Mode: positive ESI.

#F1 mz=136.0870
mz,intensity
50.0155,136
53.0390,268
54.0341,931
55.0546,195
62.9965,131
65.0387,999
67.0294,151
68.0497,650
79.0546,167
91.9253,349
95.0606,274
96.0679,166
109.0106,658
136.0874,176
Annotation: Composition C7H10N3+; not identified further. (p = 0.97). tR 15.4 min.
Annotated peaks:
  50.0155 = C4H2+•
  53.0390 = C4H5+
  54.0341 = C3H4N+
  55.0546 = C4H7+
  65.0387 = C5H5+
  67.0294 = C3H3N2+
  68.0497 = C4H6N+
  79.0546 = C6H7+
  95.0606 = C5H7N2+
  136.0874 = C7H10N3+ (precursor)

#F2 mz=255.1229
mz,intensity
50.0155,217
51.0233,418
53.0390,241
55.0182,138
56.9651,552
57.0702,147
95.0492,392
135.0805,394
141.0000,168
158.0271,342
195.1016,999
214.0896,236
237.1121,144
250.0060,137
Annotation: C13H19O5+; most likely C13H18O5 as [M+H]+. No structure assigned. (p = 0.98). tR 8.3 min.
Structure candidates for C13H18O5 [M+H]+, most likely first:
  3,4-dimethyl-5-carboxyethyl-2-furanbutanoic acid, Cc1c(CCCC(=O)O)oc(CCC(=O)O)c1C 0.47
  4-methyl-5-carboxyethyl-2-furanpentanoic acid, Cc1cc(CCCCC(=O)O)oc1CCC(=O)O 0.13
  not listed 0.40
Annotated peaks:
  50.0155 = C4H2+•
  51.0233 = C4H3+
  53.0390 = C4H5+
  55.0182 = C3H3O+
  57.0702 = C4H9+
  95.0492 = C6H7O+
  135.0805 = C9H11O+
  195.1016 = C11H15O3+
  237.1121 = C13H17O4+

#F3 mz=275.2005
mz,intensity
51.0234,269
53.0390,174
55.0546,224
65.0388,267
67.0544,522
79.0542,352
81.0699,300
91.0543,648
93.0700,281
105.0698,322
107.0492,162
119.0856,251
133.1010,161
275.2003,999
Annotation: Composition C18H27O2+; not identified further. This ion alone may not settle the call. (p = 0.97). tR 11.7 min.
Annotated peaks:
  51.0234 = C4H3+
  53.0390 = C4H5+
  55.0546 = C4H7+
  65.0388 = C5H5+
  67.0544 = C5H7+
  79.0542 = C6H7+
  81.0699 = C6H9+
  91.0543 = C7H7+
  93.0700 = C7H9+
  105.0698 = C8H9+
  107.0492 = C7H7O+
  119.0856 = C9H11+
  133.1010 = C10H13+
  275.2003 = C18H27O2+ (precursor)

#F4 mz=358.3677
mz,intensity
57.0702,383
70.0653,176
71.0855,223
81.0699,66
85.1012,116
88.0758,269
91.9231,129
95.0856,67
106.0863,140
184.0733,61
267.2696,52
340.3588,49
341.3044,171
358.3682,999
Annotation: Composition C22H48NO2+; not identified further. (p = 0.98). tR 15.0 min.
Annotated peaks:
  57.0702 = C4H9+
  71.0855 = C5H11+
  81.0699 = C6H9+
  85.1012 = C6H13+
  95.0856 = C7H11+
  340.3588 = C22H46NO+
  358.3682 = C22H48NO2+ (precursor)

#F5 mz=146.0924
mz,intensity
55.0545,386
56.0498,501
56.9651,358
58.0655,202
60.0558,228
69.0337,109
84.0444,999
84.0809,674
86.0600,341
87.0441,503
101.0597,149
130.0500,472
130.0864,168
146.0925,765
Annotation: C5H12N3O2+; most likely C5H11N3O2 as [M+H]+. No structure assigned. (p = 0.93). tR 1.4 min.
Structure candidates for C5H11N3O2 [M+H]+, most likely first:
  4-guanidinobutanoic acid, NC(N)=NCCCC(=O)O 0.27
  not listed 0.73
Annotated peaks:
  55.0545 = C4H7+
  56.0498 = C3H6N+
  58.0655 = C3H8N+
  69.0337 = C4H5O+
  84.0444 = C4H6NO+
  86.0600 = C4H8NO+
  87.0441 = C4H7O2+
  146.0925 = C5H12N3O2+ (precursor)

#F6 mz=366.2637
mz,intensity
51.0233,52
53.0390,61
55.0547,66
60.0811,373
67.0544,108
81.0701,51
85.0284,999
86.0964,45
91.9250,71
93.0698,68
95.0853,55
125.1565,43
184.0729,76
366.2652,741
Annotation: Composition C21H36NO4+; not identified further. Likely class: Fatty Acyls. (p = 0.97). tR 10.6 min.
Annotated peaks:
  51.0233 = C4H3+
  53.0390 = C4H5+
  55.0547 = C4H7+
  60.0811 = C3H10N+
  67.0544 = C5H7+
  81.0701 = C6H9+
  85.0284 = C4H5O2+
  86.0964 = C5H12N+
  93.0698 = C7H9+
  95.0853 = C7H11+
  366.2652 = C21H36NO4+ (precursor)

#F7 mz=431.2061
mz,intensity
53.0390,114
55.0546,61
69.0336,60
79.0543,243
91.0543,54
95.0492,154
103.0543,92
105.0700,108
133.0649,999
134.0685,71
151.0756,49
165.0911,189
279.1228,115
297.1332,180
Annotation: Composition C24H31O7+; not identified further. (p = 0.96). tR 10.8 min.
Annotated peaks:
  53.0390 = C4H5+
  55.0546 = C4H7+
  69.0336 = C4H5O+
  79.0543 = C6H7+
  91.0543 = C7H7+
  95.0492 = C6H7O+
  103.0543 = C8H7+
  105.0700 = C8H9+
  133.0649 = C9H9O+
  151.0756 = C9H11O2+
  165.0911 = C10H13O2+
  279.1228 = C15H19O5+
  297.1332 = C15H21O6+

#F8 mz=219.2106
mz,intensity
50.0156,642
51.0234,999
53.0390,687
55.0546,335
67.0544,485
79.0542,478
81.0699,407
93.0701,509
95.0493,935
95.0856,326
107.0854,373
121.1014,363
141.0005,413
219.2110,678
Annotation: Composition C16H27+; not identified further. (p = 0.99). tR 15.1 min.
Annotated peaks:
  50.0156 = C4H2+•
  51.0234 = C4H3+
  53.0390 = C4H5+
  55.0546 = C4H7+
  67.0544 = C5H7+
  79.0542 = C6H7+
  81.0699 = C6H9+
  93.0701 = C7H9+
  95.0856 = C7H11+
  107.0854 = C8H11+
  121.1014 = C9H13+
  219.2110 = C16H27+ (precursor)

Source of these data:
Source: Homo sapiens
MS platform: Q Exactive
Clinical group: first episode psychosis
Material: plasma
Study: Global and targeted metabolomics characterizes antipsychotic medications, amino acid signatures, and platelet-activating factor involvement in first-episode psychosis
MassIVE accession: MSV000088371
